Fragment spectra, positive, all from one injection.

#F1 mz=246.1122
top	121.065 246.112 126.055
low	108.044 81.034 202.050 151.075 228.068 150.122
Best ion formula, uncertain: C14H16NO3+. Elutes at 1.9 min.
Fragment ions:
  81.034 C5H5O+ loss of C9H11NO2
  108.044 C6H6NO+ loss of C8H10O2
  121.065 C8H9O+ loss of C6H7NO2
  126.055 C6H8NO2+ loss of C8H8O
  246.112 C14H16NO3+ (precursor)

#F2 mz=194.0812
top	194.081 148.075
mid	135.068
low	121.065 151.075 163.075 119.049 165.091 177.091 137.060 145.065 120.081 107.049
Ion formula C10H12NO3+; adduct and structure open. Elutes at 1.0 min.
Fragment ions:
  119.049 C8H7O+ loss of C2H5NO2
  121.065 C8H9O+ loss of C2H3NO2
  135.068 C8H9NO+•
  148.075 C9H10NO+ loss of CH2O2
  151.075 C9H11O2+ loss of HNCO
  194.081 C10H12NO3+ (precursor)

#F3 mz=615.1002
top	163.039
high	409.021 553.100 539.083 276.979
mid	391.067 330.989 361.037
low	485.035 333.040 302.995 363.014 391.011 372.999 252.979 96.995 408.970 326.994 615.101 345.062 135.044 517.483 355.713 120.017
Not annotated. Elutes at 2.8 min.

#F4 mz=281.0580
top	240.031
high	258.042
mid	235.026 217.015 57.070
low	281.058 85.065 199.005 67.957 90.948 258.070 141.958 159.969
Unassigned. Elutes at 2.8 min.

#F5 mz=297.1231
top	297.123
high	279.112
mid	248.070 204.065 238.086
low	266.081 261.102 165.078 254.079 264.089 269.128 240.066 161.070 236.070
C17H17N2O3+; most likely C17H16N2O3 as [M+H]+. No structure assigned. Elutes at 2.1 min.
Fragment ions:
  165.078 C9H11NO2+•
  204.065 C11H10NO3+ loss of C6H7N
  238.086 C15H12NO2+ loss of C2H5NO
  240.066 C14H10NO3+ loss of C3H7N
  248.070 C16H10NO2+ loss of CH7NO
  261.102 C17H13N2O+ loss of 2 H2O
  266.081 C16H12NO3+ loss of CH5N
  269.128 C16H17N2O2+ loss of CO
  279.112 C17H15N2O2+ loss of H2O
  297.123 C17H17N2O3+ (precursor)

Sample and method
Species: Solanum
Instrument: Q Exactive Plus
Preparation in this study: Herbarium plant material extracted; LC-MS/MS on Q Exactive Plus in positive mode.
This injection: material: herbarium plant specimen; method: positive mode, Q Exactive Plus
Dataset: RFA Herbarium Solanum samples 2018
Keywords: Solanum, Herbarium
